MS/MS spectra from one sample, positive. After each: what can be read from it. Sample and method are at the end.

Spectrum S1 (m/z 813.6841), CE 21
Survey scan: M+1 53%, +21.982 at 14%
184.073 999 C5H15NO4P+
813.685 599 C47H94N2O6P+ (precursor)
Result: Lipid SM 42:2;O2 (C47H93N2O6P, [M+H]+); chains and positions are not fixed. Confidence 0.95. Retention time: 507 s.

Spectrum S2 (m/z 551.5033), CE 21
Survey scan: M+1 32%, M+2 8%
71.086 48 C5H11+
81.070 25 C6H9+
83.086 23 C6H11+
85.101 33 C6H13+
95.085 48 C7H11+
97.101 18 C7H13+
109.101 28 C8H13+
239.237 34 C16H31O+
495.265 23
551.503 999 C35H67O4+ (precursor)
Result: Composition C35H67O4+; not identified further. Confidence 1.00. Retention time: 507 s.

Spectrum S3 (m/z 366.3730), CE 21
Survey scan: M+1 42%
91.893 7
222.067 8
260.254 7
284.295 62 C18H38NO+ loss of C6H10
366.373 999 C24H48NO+ (precursor)
Result: Composition C24H48NO+; not identified further. Confidence 0.96. Retention time: 504 s.
Chance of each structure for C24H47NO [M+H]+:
N-cyclohexyloctadecanamide, CCCCCCCCCCCCCCCCCC(=O)NC1CCCCC1 (10%)
N-(3-ethylcyclobutyl)octadecanamide, CCCCCCCCCCCCCCCCCC(=O)NC1CC(CC)C1 (3%)
none of these (87%)

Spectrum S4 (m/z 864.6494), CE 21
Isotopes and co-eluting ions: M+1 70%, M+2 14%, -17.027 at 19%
184.073 999 C5H15NO4P+
864.648 872 C50H91NO8P+ (precursor)
Result: phosphatidylcholine; PC 42:5; C50H90NO8P; [M+H]+. Retention time: 498 s.

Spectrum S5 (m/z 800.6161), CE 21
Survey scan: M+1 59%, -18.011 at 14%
184.073 999 C5H15NO4P+
800.620 765 C45H87NO8P+ (precursor)
Result: Composition C45H87NO8P+; not identified further. Confidence 1.00. Retention time: 481 s.

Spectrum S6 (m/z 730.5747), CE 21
184.073 154 C5H15NO4P+
339.289 415 C21H39O3+
364.261 216 C18H39NO4P+
367.321 739 C23H43O3+
392.293 123 C20H43NO4P+
589.555 74 C39H73O3+
730.576 999 C41H81NO7P+ (precursor)
Result: Composition C41H81NO7P+; not identified further. Confidence 0.99. Retention time: 488 s.

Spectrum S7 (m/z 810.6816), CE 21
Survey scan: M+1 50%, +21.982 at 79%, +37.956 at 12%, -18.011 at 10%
184.073 173
264.269 999 C18H34N+
282.279 99 C18H36NO+
612.608 198 C42H78NO+
627.531 124
630.618 527 C42H80NO2+
648.629 106 C42H82NO3+
751.522 98
792.671 920 C48H90NO7+ loss of H2O
810.682 194 C48H92NO8+ (precursor)
Result: Head-group and chain ions give hexosylceramide: HexCer 18:1;O2/24:1, C48H91NO8, [M+H]+. Retention time: 494 s.

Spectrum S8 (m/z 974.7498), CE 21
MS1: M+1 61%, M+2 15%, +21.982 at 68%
252.268 76 C17H34N+
264.268 999 C18H34N+
282.279 122 C18H36NO+
614.623 161 C42H80NO+
632.633 760 C42H82NO2+
633.637 63
650.644 174
956.740 574
957.743 65
974.750 435 C54H104NO13+ (precursor)
Result: Lipid Hex2Cer 18:1;O2/24:0 (C54H103NO13, [M+H]+), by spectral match. Retention time: 499 s.

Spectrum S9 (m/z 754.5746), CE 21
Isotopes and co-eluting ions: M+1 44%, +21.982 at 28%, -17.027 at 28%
81.070 27 C6H9+
93.070 25 C7H9+
95.086 33 C7H11+
121.101 25 C9H13+
363.289 229 C23H39O3+
364.261 188 C18H39NO4P+
391.321 616 C25H43O3+
392.293 101 C20H43NO4P+
613.555 72 C41H73O3+
754.575 999 C43H81NO7P+ (precursor)
Result: Lipid PE O-38:4 (C43H80NO7P, [M+H]+); chains and positions are not fixed. Confidence 0.96. Retention time: 487 s.

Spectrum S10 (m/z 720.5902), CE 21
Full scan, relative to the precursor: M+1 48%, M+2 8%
184.073 999 C5H15NO4P+
720.590 717 C40H83NO7P+ (precursor)
Result: Lipid PC O-32:0 (C40H82NO7P, [M+H]+); chains and positions are not fixed. Confidence 0.93. Retention time: 477 s.

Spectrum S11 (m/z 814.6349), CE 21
184.073 999 C5H15NO4P+
185.077 86
Result: C46H89NO8P+; most likely C46H88NO8P as [M+H]+. No structure assigned. Confidence 1.00. Retention time: 501 s.

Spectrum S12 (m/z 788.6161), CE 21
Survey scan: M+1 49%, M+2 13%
184.073 999 C5H15NO4P+
788.616 899 C44H87NO8P+ (precursor)
Result: C44H87NO8P+; most likely C44H86NO8P as [M+H]+. No structure assigned. Likely class: Glycerophospholipids. Confidence 0.95. Retention time: 487 s.

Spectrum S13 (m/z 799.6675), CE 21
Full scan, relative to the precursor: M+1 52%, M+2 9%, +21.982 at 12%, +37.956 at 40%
184.073 999 C5H15NO4P+
658.584 41
799.666 492 C46H92N2O6P+ (precursor)
Result: [M+H]+ of SM 41:2;O2, C46H91N2O6P (rule-based lipid annotation). Retention time: 485 s.

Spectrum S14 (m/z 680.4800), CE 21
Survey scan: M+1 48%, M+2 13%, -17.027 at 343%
88.112 999
89.116 223
102.128 779
116.107 124
296.295 164 C19H38NO+
552.332 124
553.336 187
609.396 203
622.794 84
665.459 895
Result: Composition C42H67NO4P+; not identified further. This ion alone may not settle the call. Confidence 0.90. Retention time: 491 s.

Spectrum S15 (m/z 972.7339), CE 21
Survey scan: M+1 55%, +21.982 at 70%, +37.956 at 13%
252.268 71 C17H34N+
264.268 999 C18H34N+
282.279 135 C18H36NO+
612.607 203 C42H78NO+
630.617 844 C42H80NO2+
631.621 59
648.628 216 C42H82NO3+
954.723 686 C54H100NO12+ loss of H2O
955.724 54
972.734 460 C54H102NO13+ (precursor)
Result: C54H102NO13+; most likely C54H101NO13 as [M+H]+. No structure assigned. Likely class: Sphingolipids. Confidence 0.98. Retention time: 477 s.

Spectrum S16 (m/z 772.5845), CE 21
184.073 999 C5H15NO4P+
631.565 514 C41H75O4+
Result: Composition C43H83NO8P+; not identified further. Confidence 1.00. Retention time: 479 s.

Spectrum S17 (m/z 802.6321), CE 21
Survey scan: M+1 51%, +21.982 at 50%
164.008 44
184.073 999 C5H15NO4P+
413.266 88 C19H42O7P+
759.529 100
802.631 637 C45H89NO8P+ (precursor)
Result: phosphatidylcholine; PC 37:1; C45H88NO8P; [M+H]+. Retention time: 496 s.

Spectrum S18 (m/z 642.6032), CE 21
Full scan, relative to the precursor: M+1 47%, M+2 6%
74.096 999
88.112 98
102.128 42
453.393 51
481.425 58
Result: Composition C39H80NO5+; not identified further. Confidence 0.96. Retention time: 507 s.

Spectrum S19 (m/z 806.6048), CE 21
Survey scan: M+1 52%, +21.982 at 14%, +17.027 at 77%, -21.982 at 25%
95.086 40 C7H11+
184.073 107 C5H15NO4P+
278.284 37 C19H36N+
361.273 240 C23H37O3+
392.293 90 C20H43NO4P+
415.320 224 C27H43O3+
417.337 55 C27H45O3+
446.339 116 C24H49NO4P+
665.586 53 C45H77O3+
806.605 999 C47H85NO7P+ (precursor)
Result: Composition C47H85NO7P+; not identified further. Confidence 0.93. Retention time: 503 s.

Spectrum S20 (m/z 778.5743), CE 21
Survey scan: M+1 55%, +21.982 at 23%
95.086 35 C7H11+
184.073 48 C5H15NO4P+
264.269 102 C18H34N+
361.274 81 C23H37O3+
387.289 504 C25H39O3+
389.305 92 C25H41O3+
392.292 160 C20H43NO4P+
415.320 82 C27H43O3+
637.555 87 C43H73O3+
778.574 999 C45H81NO7P+ (precursor)
Result: Composition C45H81NO7P+; not identified further. Confidence 1.00. Retention time: 480 s.

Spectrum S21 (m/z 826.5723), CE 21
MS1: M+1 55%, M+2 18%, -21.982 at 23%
162.956 292 C2H5KO4P+
184.073 999
605.549 42 C39H73O4+
767.498 568 C41H77KO8P+ loss of C3H9N
Result: Lipid PC 36:1 (C44H86NO8P, [M+K]+); chains and positions are not fixed. This ion alone may not settle the call. Confidence 0.92. Retention time: 482 s.

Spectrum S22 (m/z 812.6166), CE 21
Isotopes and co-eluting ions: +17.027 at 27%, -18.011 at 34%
184.073 999 C5H15NO4P+
812.617 182 C46H87NO8P+ (precursor)
Result: Lipid: PC 38:3 (C46H86NO8P, [M+H]+). Retention time: 501 s.

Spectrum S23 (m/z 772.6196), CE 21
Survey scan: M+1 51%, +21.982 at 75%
184.073 999 C5H15NO4P+
631.565 537 C41H75O4+
772.624 762 C44H87NO7P+ (precursor)
Result: [M+H]+ of PC O-36:2, C44H86NO7P (rule-based lipid annotation). Sum composition; the individual chains are not resolved. Retention time: 478 s.

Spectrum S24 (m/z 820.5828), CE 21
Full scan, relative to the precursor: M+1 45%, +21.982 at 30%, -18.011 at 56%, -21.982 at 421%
120.966 63
164.008 205 C2H8NNaO4P+
184.073 374
637.552 21
657.581 106
679.563 360 C43H76NaO4+
697.574 22
761.545 84 C43H79NaO7P+ loss of C2H5NO
777.541 173 C43H79NaO8P+ loss of C2H5N
820.580 999 C45H84NNaO8P+ (precursor)
Result: Composition C45H84NNaO8P+; not identified further. Likely class: Glycerophospholipids. Confidence 0.94. Retention time: 496 s.

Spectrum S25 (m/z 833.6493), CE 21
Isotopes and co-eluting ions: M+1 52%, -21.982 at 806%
146.982 54 C2H5NaO4P+
184.073 40
650.584 495
651.531 48
651.590 22
774.577 447 C44H82NNaO6P+ loss of C3H9N
775.509 29
833.652 999 C47H91N2NaO6P+ (precursor)
Result: Lipid SM 42:3;O2 (C47H91N2O6P, [M+Na]+); chains and positions are not fixed. Confidence 0.94. Retention time: 480 s.

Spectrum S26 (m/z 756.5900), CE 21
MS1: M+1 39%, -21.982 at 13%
184.073 60 C5H15NO4P+
203.085 39 C16H11+
339.289 98 C21H39O3+
364.262 56 C18H39NO4P+
365.305 39 C23H41O3+
367.321 644 C23H43O3+
390.277 213 C20H41NO4P+
393.336 198 C25H45O3+
615.571 117 C41H75O3+
756.591 999 C43H83NO7P+ (precursor)
Result: Composition C43H83NO7P+; not identified further. Confidence 1.00. Retention time: 495 s.

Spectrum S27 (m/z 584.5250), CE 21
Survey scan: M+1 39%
285.242 289 C17H33O3+
311.258 591 C19H35O3+
313.274 608 C19H37O3+
339.289 250 C21H39O3+
549.487 999 C35H65O4+ loss of H2O + NH3
567.500 69 C35H67O5+ loss of NH3
584.520 165 C35H70NO5+ (precursor)
Result: Lipid: DG 32:1 (C35H66O5, [M+NH4]+). Retention time: 484 s.

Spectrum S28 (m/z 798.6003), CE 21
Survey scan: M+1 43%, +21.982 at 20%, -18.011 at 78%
184.073 999 C5H15NO4P+
657.581 53 C43H77O4+
658.584 865
659.588 47
Result: Composition C45H85NO8P+; not identified further. Likely class: Glycerophospholipids. Confidence 0.96. Retention time: 494 s.

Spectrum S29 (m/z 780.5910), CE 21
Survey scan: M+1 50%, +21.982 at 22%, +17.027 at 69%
118.123 58 C6H16NO+
184.074 43 C5H15NO4P+
203.084 41 C9H16O3P+
361.274 311 C23H37O3+
389.305 204 C25H41O3+
391.321 63 C25H43O3+
392.292 59 C20H43NO4P+
420.324 168 C22H47NO4P+
639.568 70
780.590 999 C45H83NO7P+ (precursor)
Result: Composition C45H83NO7P+; not identified further. Confidence 0.99. Retention time: 500 s.

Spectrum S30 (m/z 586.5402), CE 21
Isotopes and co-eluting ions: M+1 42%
313.274 999 C19H37O3+
341.306 48 C21H41O3+
551.503 870 C35H67O4+ loss of H2O + NH3
586.540 61 C35H72NO5+ (precursor)
Result: diacylglycerol; DG 16:0_16:0; C35H68O5; [M+NH4]+. Retention time: 506 s.

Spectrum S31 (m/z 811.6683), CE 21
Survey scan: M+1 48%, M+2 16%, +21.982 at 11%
86.096 49 C5H12N+
146.982 94
184.073 999 C5H15NO4P+
606.554 45
628.535 122
752.528 124
811.671 403 C47H92N2O6P+ (precursor)
Result: Lipid SM 42:3;O2 (C47H91N2O6P, [M+H]+); chains and positions are not fixed. Confidence 0.99. Retention time: 485 s.

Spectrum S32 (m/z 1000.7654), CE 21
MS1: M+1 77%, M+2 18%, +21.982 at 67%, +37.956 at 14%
264.269 999 C18H34N+
282.280 132 C18H36NO+
640.638 226 C44H82NO+
652.598 80
658.649 995 C44H84NO2+
676.661 213 C44H86NO3+
776.590 92 C42H82NO11+
835.667 172 C50H91O9+
982.755 825 C56H104NO12+ loss of H2O
1000.762 673 C56H106NO13+ (precursor)
Result: C56H106NO13+; most likely C56H105NO13 as [M+H]+. No structure assigned. Confidence 0.98. Retention time: 503 s.

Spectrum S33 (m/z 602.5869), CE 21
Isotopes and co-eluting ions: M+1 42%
224.237 33 C15H30N+
236.237 332 C16H30N+
252.269 46 C17H34N+
254.248 64 C16H32NO+
264.269 533 C18H34N+
282.279 83 C18H36NO+
572.577 23 C39H74NO+ loss of CH2O
584.576 70 C40H74NO+ loss of H2O
602.587 999 C40H76NO2+ (precursor)
Result: Composition C40H76NO2+; not identified further. Confidence 1.00. Retention time: 507 s.

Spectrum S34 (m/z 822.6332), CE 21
146.982 40
184.073 999 C5H15NO4P+
681.581 130
810.598 71
822.638 784 C48H89NO7P+ (precursor)
Result: Lipid PC O-40:5 (C48H88NO7P, [M+H]+); chains and positions are not fixed. Confidence 0.97. Retention time: 482 s.

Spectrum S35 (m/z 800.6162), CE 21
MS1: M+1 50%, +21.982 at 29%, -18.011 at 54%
184.073 451 C5H15NO4P+
185.077 51
659.597 999 C43H79O4+
660.601 47
782.678 58
800.618 691 C45H87NO8P+ (precursor)
Result: Composition C45H87NO8P+; not identified further. Likely class: Glycerophospholipids. Confidence 1.00. Retention time: 505 s.

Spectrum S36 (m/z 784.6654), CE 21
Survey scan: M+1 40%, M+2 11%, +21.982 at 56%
184.073 446
252.269 74 C17H34N+
264.269 999 C18H34N+
282.279 103 C18H36NO+
574.592 49 C39H76NO+
586.592 165 C40H76NO+
604.602 470 C40H78NO2+
622.612 90 C40H80NO3+
766.655 904 C46H88NO7+ loss of H2O
784.665 184 C46H90NO8+ (precursor)
Result: Head-group and chain ions give hexosylceramide: HexCer 18:1;O2/22:0, C46H89NO8, [M+H]+. Double-bond positions are not determined. Retention time: 491 s.

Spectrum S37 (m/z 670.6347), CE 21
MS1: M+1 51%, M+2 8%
85.101 71 C6H13+
102.128 999
670.631 77 C41H84NO5+ (precursor)
Result: Formula only (level 4): ion C41H84NO5+; adduct uncertain. Retention time: 506 s.

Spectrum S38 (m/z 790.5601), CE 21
184.073 999 C5H15NO4P+
185.077 215
186.078 66
605.550 51 C39H73O4+
Result: C42H81NO10P+; most likely C42H80NO10P as [M+H]+. No structure assigned. Confidence 0.93. Retention time: 483 s.

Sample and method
Organism: Homo sapiens; human cytomegalovirus
Acquired on: Thermo Orbitrap Exploris 240
Sample: method: positive mode, reversed phase C18; time: 72 hours post infection; treatment: HCMV infection with vehicle (water); strain: primary human foreskin fibroblasts (HFF); material: cultured primary fibroblast cells; dna synthesis inhibtor: H20 Time
Dataset: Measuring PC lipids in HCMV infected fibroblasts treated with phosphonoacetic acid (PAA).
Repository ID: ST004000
